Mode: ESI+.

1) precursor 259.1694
81.0704 (107, C6H9+ loss of C11H14O2), 91.0546 (92, C7H7+ loss of C10H16O2), 95.0859 (81, C7H11+ loss of C10H12O2), 105.0702 (133, C8H9+ loss of C9H14O2), 117.0700 (95, C9H9+ loss of C8H14O2), 119.0857 (84, C9H11+ loss of C8H12O2), 121.1013 (82), 131.0855 (206, C10H11+ loss of C7H12O2), 133.1012 (137), 143.0855 (84, C11H11+ loss of C6H12O2), 145.1011 (189, C11H13+ loss of C6H10O2), 147.0803 (95, C10H11O+ loss of C7H12O), 157.1010 (97, C12H13+ loss of C5H10O2), 159.1166 (91, C12H15+ loss of C5H8O2), 161.0959 (119, C11H13O+ loss of C6H10O), 175.1116 (77, C12H15O+ loss of C5H8O), 199.1481 (85, C15H19+ loss of C2H4O2), 213.1635 (167, C16H21+ loss of CH2O2), 223.1480 (117, C17H19+ loss of 2 H2O), 231.1740 (82, C16H23O+ loss of CO), 241.1584 (233, C17H21O+ loss of H2O), 259.1690 (999, precursor)
Annotation: Ion formula C17H23O2+; adduct and structure open. Confidence 1.00. Observed at 249 s.

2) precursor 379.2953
81.0704 (76, C6H9+), 93.0703 (84, C7H9+), 95.0859 (143, C7H11+), 97.1015 (169, C7H13+), 99.0808 (92, C6H11O+), 107.0858 (80, C8H11+), 109.1014 (106, C8H13+), 125.0961 (221), 138.1277 (92, C9H16N+), 155.1065 (88, C9H15O2+), 189.1119 (213), 192.1381 (185, C12H18NO+ loss of C10H21NO2), 192.1746 (239, C13H22N+ loss of C9H17NO3), 209.2010 (236, C13H25N2+ loss of C9H14O3), 246.1847 (107, C16H24NO+ loss of C6H15NO2), 263.2115 (434, C16H27N2O+ loss of C6H12O2), 264.1952 (195, C16H26NO2+ loss of C6H13NO), 281.2220 (176, C16H29N2O2+ loss of C6H10O), 343.2739 (243, C22H35N2O+ loss of 2 H2O), 361.2845 (285, C22H37N2O2+ loss of H2O), 362.2773 (77), 379.2943 (999, precursor)
Annotation: Ion formula C22H39N2O3+; adduct and structure open. Confidence 0.98. Observed at 255 s.

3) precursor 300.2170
79.0548 (270, C6H7+), 81.0704 (457, C6H9+), 88.1126 (854, C5H14N+), 91.0547 (365, C7H7+), 93.0703 (394, C7H9+), 95.0859 (296, C7H11+), 105.0702 (269, C8H9+ loss of C8H21NO4), 107.0858 (368, C8H11+ loss of C8H19NO4), 109.1014 (451, C8H13+ loss of C8H17NO4), 121.1013 (740), 125.0961 (293), 130.0499 (375, C5H8NO3+ loss of C11H22O), 131.0855 (430, C10H11+ loss of C6H19NO4), 133.1011 (602), 142.1226 (362, C8H16NO+ loss of C8H14O3), 148.0603 (400, C5H10NO4+ loss of C11H20), 149.0960 (726, C10H13O+ loss of C6H17NO3), 151.1117 (288, C10H15O+ loss of C6H15NO3), 167.1065 (434, C10H15O2+ loss of C6H15NO2), 177.0909 (464), 264.1956 (576, C16H26NO2+ loss of 2 H2O), 282.2059 (999, C16H28NO3+ loss of H2O)
Annotation: Ion C16H30NO4+, likely [M+H]+ of C16H29NO4; structure open. Confidence 0.84. Observed at 256 s.

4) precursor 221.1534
79.0548 (397, C6H7+ loss of C8H14O2), 81.0704 (615, C6H9+ loss of C8H12O2), 91.0546 (450, C7H7+ loss of C7H14O2), 93.0703 (999, C7H9+ loss of C7H12O2), 95.0495 (784, C6H7O+ loss of C8H14O), 95.0859 (539, C7H11+ loss of C7H10O2), 97.0651 (262, C6H9O+ loss of C8H12O), 105.0701 (568, C8H9+ loss of C6H12O2), 107.0494 (388, C7H7O+ loss of C7H14O), 107.0858 (607, C8H11+ loss of C6H10O2), 109.1014 (202, C8H13+ loss of C6H8O2), 119.0856 (463, C9H11+ loss of C5H10O2), 121.1012 (234), 133.0647 (236, C9H9O+ loss of C5H12O), 133.1011 (227), 149.0232 (799), 161.1323 (429, C12H17+ loss of C2H4O2), 163.1115 (233, C11H15O+ loss of C3H6O), 179.1428 (360, C12H19O+ loss of C2H2O), 185.1322 (305, C14H17+ loss of 2 H2O), 203.1428 (208, C14H19O+ loss of H2O), 221.1533 (935, precursor)
Annotation: Ion formula C14H21O2+; adduct and structure open. Confidence 1.00. Observed at 260 s.

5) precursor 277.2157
79.0548 (240, C6H7+ loss of C12H22O2), 81.0704 (395, C6H9+ loss of C12H20O2), 91.0546 (118, C7H7+ loss of C11H22O2), 93.0703 (471, C7H9+ loss of C11H20O2), 95.0859 (419, C7H11+ loss of C11H18O2), 105.0701 (147, C8H9+ loss of C10H20O2), 107.0858 (399, C8H11+ loss of C10H18O2), 109.1014 (214, C8H13+ loss of C10H16O2), 119.0856 (157, C9H11+ loss of C9H18O2), 121.0649 (119, C8H9O+ loss of C10H20O), 121.1013 (447), 131.0855 (106, C10H11+ loss of C8H18O2), 133.1011 (188), 135.1168 (485, C10H15+ loss of C8H14O2), 145.1010 (110, C11H13+ loss of C7H16O2), 147.1167 (164, C11H15+ loss of C7H14O2), 149.1324 (288, C11H17+ loss of C7H12O2), 161.1323 (104, C12H17+ loss of C6H12O2), 213.1635 (109, C16H21+ loss of C2H8O2), 231.1741 (133, C16H23O+ loss of C2H6O), 259.1691 (310), 277.2158 (999, precursor)
Annotation: Ion formula C18H29O2+; adduct and structure open. Confidence 1.00. Observed at 248 s.

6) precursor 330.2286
79.0547 (144, C6H7+), 81.0704 (251, C6H9+), 93.0703 (229, C7H9+), 95.0859 (337, C7H11+), 107.0858 (242, C8H11+), 109.1014 (166, C8H13+), 121.1012 (326), 125.0961 (161), 133.1011 (218), 135.1167 (215, C10H15+ loss of C7H17NO5), 147.1167 (141, C11H15+ loss of C6H17NO5), 161.0959 (166, C11H13O+ loss of C6H19NO4), 213.1636 (177, C16H21+ loss of CH11NO5), 231.1741 (191, C16H23O+ loss of CH9NO4), 241.1584 (268, C17H21O+ loss of H11NO4), 249.1845 (213, C16H25O2+ loss of CH7NO3), 259.1689 (884, C17H23O2+ loss of H9NO3), 260.1724 (213), 277.1794 (999, C17H25O3+ loss of 2 H2O + NH3), 277.2151 (319), 278.1827 (238), 295.1901 (382, C17H27O4+ loss of H2O + NH3)
Annotation: Ion C17H32NO5+, likely [M+NH4]+ of C17H28O5; structure open. Confidence 0.87. Observed at 249 s.

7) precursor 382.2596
79.0547 (42, C6H7+), 81.0704 (162, C6H9+), 84.0449 (367, C4H6NO+), 93.0703 (70, C7H9+), 95.0859 (192, C7H11+), 102.0553 (310, C4H8NO2+), 107.0858 (56, C8H11+), 109.1014 (95, C8H13+), 119.0857 (50, C9H11+), 121.1013 (78), 123.1168 (46, C9H15+), 130.0499 (795, C5H8NO3+), 131.0535 (48), 133.1011 (63), 135.1169 (65, C10H15+), 147.1167 (44, C11H15+), 148.0603 (999, C5H10NO4+), 149.0639 (62), 161.1322 (43, C12H17+), 217.1949 (81, C16H25+ loss of C5H11NO5), 235.2053 (68, C16H27O+ loss of C5H9NO4), 382.2582 (56, precursor)
Annotation: Ion C21H36NO5+, likely [M+H]+ of C21H35NO5; structure open. Confidence 0.94. Observed at 265 s.

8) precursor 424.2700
81.0704 (202, C6H9+), 84.0449 (735, C4H6NO+), 93.0703 (166, C7H9+), 95.0859 (177, C7H11+), 99.0808 (144, C6H11O+), 102.0553 (671, C4H8NO2+), 105.0702 (109, C8H9+), 107.0858 (143, C8H11+), 109.1014 (141, C8H13+), 121.1013 (143), 127.0503 (124), 130.0499 (787, C5H8NO3+), 133.1012 (127), 135.1168 (119, C10H15+), 148.0603 (999, C5H10NO4+), 151.1116 (131, C10H15O+), 161.1323 (136), 259.2054 (137, C18H27O+ loss of C5H11NO5), 277.2160 (421, C18H29O2+ loss of C5H9NO4), 278.2190 (114), 355.2630 (243), 371.2579 (265)
Annotation: Level 3: related to FA 16:3 amide of glutamic acid, with +C2H4O (+44.0262 Da). That gives C23H37NO6 ([M+H]+). The link is tentative. Observed at 255 s.

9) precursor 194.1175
79.0548 (362, C6H7+ loss of C5H9NO2), 81.0704 (681, C6H9+ loss of C5H7NO2), 83.0860 (173, C6H11+ loss of C5H5NO2), 91.0547 (246, C7H7+ loss of C4H9NO2), 93.0703 (749, C7H9+ loss of C4H7NO2), 95.0495 (146, C6H7O+ loss of C5H9NO), 95.0859 (349, C7H11+ loss of C4H5NO2), 105.0702 (182, C8H9+ loss of C3H7NO2), 107.0858 (360, C8H11+ loss of C3H5NO2), 112.0396 (132, C5H6NO2+ loss of C6H10), 117.0701 (139, C9H9+ loss of C2H7NO2), 121.1013 (177), 124.0394 (968, C6H6NO2+ loss of C5H10), 131.0855 (212, C10H11+ loss of CH5NO2), 133.1012 (373), 135.0441 (293, C8H7O2+ loss of C3H9N), 135.1168 (757, C10H15+ loss of CHNO2), 136.0755 (151, C8H10NO+ loss of C3H6O), 149.1324 (289), 159.1167 (242), 177.1271 (271), 194.1173 (999, precursor)
Annotation: Ion formula C11H16NO2+; adduct and structure open. Confidence 1.00. Observed at 264 s.

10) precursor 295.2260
79.0547 (244, C6H7+), 81.0704 (999, C6H9+), 83.0860 (246, C6H11+), 93.0703 (391, C7H9+), 95.0859 (961, C7H11+), 97.1015 (226, C7H13+ loss of C11H18O3), 99.0808 (293, C6H11O+ loss of C12H20O2), 107.0858 (311, C8H11+ loss of C10H20O3), 109.1014 (607, C8H13+ loss of C10H18O3), 119.0857 (234, C9H11+ loss of C9H20O3), 121.1013 (375), 123.1169 (310, C9H15+ loss of C9H16O3), 133.1011 (220), 135.1168 (316, C10H15+ loss of C8H16O3), 137.0960 (197, C9H13O+ loss of C9H18O2), 147.1167 (241, C11H15+ loss of C7H16O3), 149.1323 (188, C11H17+ loss of C7H14O3), 151.1116 (245, C10H15O+ loss of C8H16O2), 161.1323 (233, C12H17+ loss of C6H14O3), 277.2158 (642, C18H29O2+ loss of H2O), 279.2314 (455), 295.2258 (234, precursor)
Annotation: Ion formula C18H31O3+; adduct and structure open. Confidence 1.00. Observed at 265 s.

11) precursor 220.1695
99.0808 (66, C6H11O+ loss of C8H11N), 105.0702 (999, C8H9+ loss of C6H13NO), 106.0735 (101), 122.0966 (742, C8H12N+ loss of C6H10O), 123.1000 (76), 124.0394 (82), 220.1694 (296, precursor)
Annotation: Ion C14H22NO+, likely [M+H]+ of C14H21NO; structure open. Confidence 1.00. Observed at 263 s.
Ranked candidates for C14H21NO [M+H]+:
3-methyl-N-(2-phenylethyl)pentanamide, CCC(C)CC(=O)NCCc1ccccc1 13%
Phenylethylamide 219.2, CCCCCC(=O)NCCc1ccccc1 9%
none of these 78%

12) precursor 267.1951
79.0548 (268, C6H7+ loss of C10H20O3), 81.0704 (606, C6H9+ loss of C10H18O3), 83.0860 (239, C6H11+ loss of C10H16O3), 85.0653 (273, C5H9O+ loss of C11H18O2), 91.0546 (230, C7H7+ loss of C9H20O3), 93.0703 (474, C7H9+ loss of C9H18O3), 95.0859 (655, C7H11+ loss of C9H16O3), 97.1015 (216, C7H13+ loss of C9H14O3), 99.0808 (283, C6H11O+ loss of C10H16O2), 107.0858 (362, C8H11+ loss of C8H16O3), 109.1014 (425, C8H13+ loss of C8H14O3), 119.0857 (217, C9H11+ loss of C7H16O3), 121.1012 (370), 123.0806 (315, C8H11O+ loss of C8H16O2), 125.0961 (232), 133.1011 (300), 135.1168 (242, C10H15+ loss of C6H12O3), 137.0960 (497, C9H13O+ loss of C7H14O2), 147.1167 (208, C11H15+ loss of C5H12O3), 151.1116 (264, C10H15O+ loss of C6H12O2), 249.1846 (827, C16H25O2+ loss of H2O), 267.1949 (999, precursor)
Annotation: Ion C16H27O3+, likely [M+H]+ of C16H26O3; structure open. Confidence 0.80. Observed at 251 s.
Ranked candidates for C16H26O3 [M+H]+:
9-(5-propylfuran-2-yl)nonanoic acid, CCCc1ccc(CCCCCCCCC(=O)O)o1 15%
5-Butyl-2-furanoctanoic acid, CCCCc1ccc(CCCCCCCC(=O)O)o1 13%
none of these 72%

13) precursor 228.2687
79.0547 (12), 81.0704 (18), 83.0860 (18, C6H11+ loss of C9H23N), 91.0546 (11), 93.0703 (15), 95.0859 (19), 97.1015 (35, C7H13+ loss of C8H21N), 105.0702 (14), 107.0858 (16), 109.1014 (24), 116.1072 (47), 116.1435 (225, C7H18N+ loss of C8H16), 117.1468 (20), 121.1012 (14), 125.0961 (44), 139.1115 (14), 176.0957 (22), 184.1693 (16), 185.1009 (20), 189.1118 (29), 212.2005 (14), 228.2683 (999, precursor)
Annotation: Ion formula C15H34N+; adduct and structure open. Confidence 0.97. Observed at 255 s.

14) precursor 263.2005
79.0548 (193, C6H7+ loss of C11H20O2), 81.0704 (240, C6H9+ loss of C11H18O2), 91.0546 (63, C7H7+ loss of C10H20O2), 93.0703 (309, C7H9+ loss of C10H18O2), 95.0860 (236, C7H11+ loss of C10H16O2), 107.0858 (268, C8H11+ loss of C9H16O2), 109.1014 (121, C8H13+ loss of C9H14O2), 119.0856 (64, C9H11+ loss of C8H16O2), 121.0650 (84, C8H9O+ loss of C9H18O), 121.1013 (780), 122.1046 (92), 133.1012 (72), 135.1168 (552, C10H15+ loss of C7H12O2), 136.1202 (65), 145.1012 (65, C11H13+ loss of C6H14O2), 147.1169 (71, C11H15+ loss of C6H12O2), 149.0961 (76, C10H13O+ loss of C7H14O), 149.1324 (136, C11H17+ loss of C6H10O2), 163.1116 (100, C11H15O+ loss of C6H12O), 181.1222 (87, C11H17O2+ loss of C6H10), 245.1899 (63, C17H25O+ loss of H2O), 263.2004 (999, precursor)
Annotation: Ion formula C17H27O2+; adduct and structure open. Confidence 1.00. Observed at 266 s.

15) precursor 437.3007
81.0453 (43, C4H5N2+), 81.0704 (22, C6H9+), 83.0861 (63, C6H11+), 93.0703 (19), 95.0609 (21, C5H7N2+), 95.0860 (26, C7H11+), 107.0859 (14), 109.1014 (23, C8H13+), 111.0808 (25, C7H11O+), 114.0664 (16), 121.1013 (16), 123.0554 (508, C6H7N2O+), 124.0590 (35), 127.1118 (13), 141.0658 (431, C6H9N2O2+), 142.0695 (28), 356.2208 (16), 374.2309 (17), 406.2693 (51), 419.2897 (74, C24H39N2O4+ loss of H2O), 420.2924 (27), 437.2999 (999, precursor)
Annotation: Ion C24H41N2O5+, likely [M+H]+ of C24H40N2O5; structure open. Confidence 0.76. Observed at 251 s.

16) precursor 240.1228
81.0704 (55, C6H9+ loss of C6H9NO4), 83.0860 (60, C6H11+ loss of C6H7NO4), 93.0703 (110, C7H9+ loss of C5H9NO4), 95.0859 (33), 96.0447 (67, C5H6NO+ loss of C7H12O3), 107.0858 (32), 112.0395 (214, C5H6NO2+ loss of C7H12O2), 124.0393 (999, C6H6NO2+ loss of C6H12O2), 125.0427 (80), 126.0549 (31), 131.0854 (38), 136.0756 (156, C8H10NO+ loss of C4H8O3), 138.0548 (97, C7H8NO2+ loss of C5H10O2), 148.1118 (44, C10H14N+ loss of C2H4O4), 176.1068 (139, C11H14NO+ loss of CH2O2 + H2O), 177.0909 (46, C11H13O2+ loss of CH5NO2), 194.1174 (269, C11H16NO2+ loss of CH2O2), 195.1207 (40), 204.1017 (190, C12H14NO2+ loss of 2 H2O), 205.0856 (38), 222.1122 (461, C12H16NO3+ loss of H2O), 223.1153 (73)
Annotation: Ion C12H18NO4+, likely [M+H]+ of C12H17NO4; structure open. Confidence 0.97. Observed at 265 s.

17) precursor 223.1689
79.0548 (205, C6H7+ loss of C8H16O2), 81.0704 (777, C6H9+ loss of C8H14O2), 83.0860 (113, C6H11+ loss of C8H12O2), 91.0546 (107, C7H7+ loss of C7H16O2), 93.0703 (282, C7H9+ loss of C7H14O2), 95.0495 (95, C6H7O+ loss of C8H16O), 95.0859 (999, C7H11+ loss of C7H12O2), 105.0701 (103, C8H9+ loss of C6H14O2), 107.0857 (243, C8H11+ loss of C6H12O2), 109.1014 (379, C8H13+ loss of C6H10O2), 119.0856 (115, C9H11+ loss of C5H12O2), 121.1012 (283), 126.0914 (161), 131.0855 (102), 133.1011 (101), 135.1167 (88, C10H15+ loss of C4H8O2), 145.1010 (126, C11H13+ loss of C3H10O2), 161.1323 (97, C12H17+ loss of C2H6O2), 163.1479 (118, C12H19+ loss of C2H4O2), 187.1479 (163, C14H19+ loss of 2 H2O), 189.1635 (89), 223.1677 (289, precursor)
Annotation: Ion formula C14H23O2+; adduct and structure open. Confidence 1.00. Observed at 256 s.

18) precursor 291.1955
79.0548 (217, C6H7+), 81.0704 (310, C6H9+), 85.0653 (227), 93.0703 (298, C7H9+ loss of C11H18O3), 95.0495 (297), 95.0859 (301, C7H11+ loss of C11H16O3), 99.0808 (294), 105.0702 (306, C8H9+ loss of C10H18O3), 107.0494 (211, C7H7O+ loss of C11H20O2), 107.0858 (259, C8H11+ loss of C10H16O3), 109.1014 (300, C8H13+ loss of C10H14O3), 119.0857 (227, C9H11+ loss of C9H16O3), 121.1013 (207), 137.0961 (367, C9H13O+ loss of C9H14O2), 149.0960 (264, C10H13O+ loss of C8H14O2), 151.1116 (466, C10H15O+ loss of C8H12O2), 163.1115 (245, C11H15O+ loss of C7H12O2), 245.1898 (426, C17H25O+ loss of CH2O2), 273.1859 (722, C18H25O2+ loss of H2O), 274.1868 (221), 275.2004 (450), 291.1950 (999, precursor)
Annotation: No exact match. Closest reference: 6-Oxocativic acid, CC1=CC(=O)C2C(C)(C)CCCC2(C)C1CCC(C)CC(=O)O ([M+H]+ 321.2424), shifted by -30.0470 (-C2H6). Formula C18H26O3, [M+H]+. The link is tentative. Observed at 264 s.

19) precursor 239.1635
79.0548 (342, C6H7+ loss of C8H16O3), 81.0704 (566, C6H9+ loss of C8H14O3), 91.0546 (344, C7H7+ loss of C7H16O3), 93.0703 (790, C7H9+ loss of C7H14O3), 95.0495 (699, C6H7O+ loss of C8H16O2), 95.0859 (521, C7H11+ loss of C7H12O3), 97.0651 (495, C6H9O+ loss of C8H14O2), 105.0701 (605, C8H9+ loss of C6H14O3), 107.0494 (376, C7H7O+ loss of C7H16O2), 107.0858 (588, C8H11+ loss of C6H12O3), 109.1014 (257, C8H13+ loss of C6H10O3), 119.0856 (487, C9H11+ loss of C5H12O3), 121.1012 (255), 123.0805 (263, C8H11O+ loss of C6H12O2), 133.1011 (246), 161.1323 (434), 163.1116 (250, C11H15O+ loss of C3H8O2), 179.1428 (526), 185.1323 (420), 203.1428 (281, C14H19O+ loss of 2 H2O), 221.1533 (999, C14H21O2+ loss of H2O), 223.1326 (270)
Annotation: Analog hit: 8-[3-oxo-2-[(E)-pent-2-enyl]cyclopenten-1-yl]octanoic acid | CCC=CCC1=C(CCCCCCCC(=O)O)CCC1=O | [M+H]+ | delta -54.0470 | -C4H6. Ion C14H23O3+, neutral C14H22O3. Treat the relationship as a lead only. Observed at 261 s.

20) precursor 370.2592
81.0704 (32, C6H9+), 93.0703 (29, C7H9+), 95.0859 (38, C7H11+), 107.0858 (22, C8H11+), 109.1014 (58, C8H13+), 121.1013 (21), 135.1168 (26, C10H15+), 137.0960 (37, C9H13O+), 153.1273 (22, C10H17O+), 154.1223 (59, C9H16NO+), 172.1330 (50, C9H18NO2+ loss of C11H18O3), 180.1380 (45, C11H18NO+ loss of C9H18O4), 198.1487 (43, C11H20NO2+ loss of C9H16O3), 208.1330 (46, C12H18NO2+ loss of C8H18O3), 226.1431 (17), 316.2267 (19, C20H30NO2+ loss of 3 H2O), 334.2372 (164, C20H32NO3+ loss of 2 H2O), 335.2405 (51), 342.2636 (19, C19H36NO4+ loss of CO), 352.2479 (206, C20H34NO4+ loss of H2O), 353.2494 (68), 370.2584 (999, precursor)
Annotation: Ion formula C20H36NO5+; adduct and structure open. Confidence 0.99. Observed at 255 s.

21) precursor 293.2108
81.0704 (576, C6H9+), 93.0703 (538, C7H9+), 95.0495 (405, C6H7O+ loss of C12H22O2), 95.0859 (560, C7H11+ loss of C11H18O3), 105.0701 (321, C8H9+ loss of C10H20O3), 107.0858 (532, C8H11+ loss of C10H18O3), 109.1014 (355, C8H13+ loss of C10H16O3), 119.0857 (366, C9H11+ loss of C9H18O3), 121.1013 (434), 133.1011 (440), 135.1167 (324, C10H15+ loss of C8H14O3), 137.0960 (404, C9H13O+ loss of C9H16O2), 147.1167 (316, C11H15+ loss of C7H14O3), 149.0960 (332, C10H13O+ loss of C8H16O2), 151.1116 (795, C10H15O+ loss of C8H14O2), 163.1115 (321, C11H15O+ loss of C7H14O2), 241.1583 (353, C17H21O+ loss of CH8O2), 259.1690 (674, C17H23O2+ loss of CH6O), 275.2001 (541, C18H27O2+ loss of H2O), 277.1793 (565, C17H25O3+ loss of CH4), 277.2153 (512), 293.2104 (999, precursor)
Annotation: Ion formula C18H29O3+; adduct and structure open. Confidence 1.00. Observed at 248 s.

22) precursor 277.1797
79.0548 (720, C6H7+ loss of C11H18O3), 81.0704 (510, C6H9+ loss of C11H16O3), 91.0546 (240, C7H7+ loss of C10H18O3), 93.0703 (644, C7H9+ loss of C10H16O3), 95.0859 (532, C7H11+ loss of C10H14O3), 105.0702 (258, C8H9+ loss of C9H16O3), 107.0858 (940, C8H11+ loss of C9H14O3), 109.1014 (270, C8H13+ loss of C9H12O3), 119.0856 (221, C9H11+ loss of C8H14O3), 121.1013 (671), 131.0856 (191, C10H11+ loss of C7H14O3), 133.1011 (250), 135.0804 (464, C9H11O+ loss of C8H14O2), 135.1168 (499, C10H15+ loss of C7H10O3), 147.1167 (185, C11H15+ loss of C6H10O3), 149.1324 (259, C11H17+ loss of C6H8O3), 161.0959 (173, C11H13O+ loss of C6H12O2), 213.1636 (271, C16H21+ loss of CH2O2 + H2O), 231.1741 (176, C16H23O+ loss of CH2O2), 241.1584 (181, C17H21O+ loss of 2 H2O), 259.1685 (453), 277.1791 (999, precursor)
Annotation: Ion formula C17H25O3+; adduct and structure open. Confidence 1.00. Co-elutes with scan 21, which gives this ion as a fragment: possibly formed in the source. Observed at 251 s.

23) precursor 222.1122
79.0548 (122, C6H7+ loss of C6H9NO3), 81.0704 (287, C6H9+ loss of C6H7NO3), 83.0861 (102, C6H11+ loss of C6H5NO3), 93.0703 (317, C7H9+ loss of C5H7NO3), 95.0496 (222, C6H7O+ loss of C6H9NO2), 95.0859 (345, C7H11+ loss of C5H5NO3), 105.0702 (121, C8H9+ loss of C4H7NO3), 107.0858 (185, C8H11+ loss of C4H5NO3), 109.1014 (161, C8H13+ loss of C4H3NO3), 112.0396 (193, C5H6NO2+ loss of C7H10O), 121.1013 (158), 124.0394 (999, C6H6NO2+ loss of C6H10O), 136.0756 (150, C8H10NO+ loss of C4H6O2), 149.0232 (118, C8H5O3+ loss of C4H11N), 163.1480 (150), 176.1068 (126, C11H14NO+ loss of CH2O2), 178.0934 (154), 192.0905 (300), 194.1174 (202, C11H16NO2+ loss of CO), 201.0959 (297), 204.1018 (166, C12H14NO2+ loss of H2O), 222.1123 (342, precursor)
Annotation: Ion formula C12H16NO3+; adduct and structure open. Confidence 1.00. Observed at 266 s.

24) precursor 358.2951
76.0399 (999, C2H6NO2+), 77.0432 (25), 81.0704 (31), 83.0861 (44, C6H11+), 85.1018 (20), 93.0703 (22), 95.0860 (38), 97.1015 (32), 107.0859 (22), 109.1014 (23), 111.0807 (24), 121.1013 (33), 125.0962 (28), 135.1168 (33), 139.1116 (20), 149.1324 (30), 247.2419 (24), 265.2527 (20), 289.1795 (23), 358.2949 (415, precursor)
Annotation: Ion formula C20H40NO4+; adduct and structure open. Confidence 1.00. Observed at 260 s.

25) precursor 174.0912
79.0548 (43, C6H7+ loss of C5H5NO), 91.0546 (77, C7H7+ loss of C4H5NO), 105.0702 (999, C8H9+ loss of C3H3NO), 106.0734 (101), 107.0494 (41, C7H7O+ loss of C4H5N), 109.1014 (59), 129.0699 (83, C10H9+ loss of CH3NO), 131.0854 (25), 144.0806 (22), 156.0806 (90, C11H10N+ loss of H2O), 157.1010 (20), 174.0912 (341, precursor)
Annotation: Ion formula C11H12NO+; adduct and structure open. Confidence 1.00. Observed at 249 s.

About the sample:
Organism listed for the study: Homo sapiens
Mass spectrometer: Q Exactive
Preparation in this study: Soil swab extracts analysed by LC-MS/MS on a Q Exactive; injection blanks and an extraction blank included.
Run details: time: 14 days since placement; material: soil beneath corpse left hip; treatment: corpse decomposition; health: post rupture; setting: pine forest
Study: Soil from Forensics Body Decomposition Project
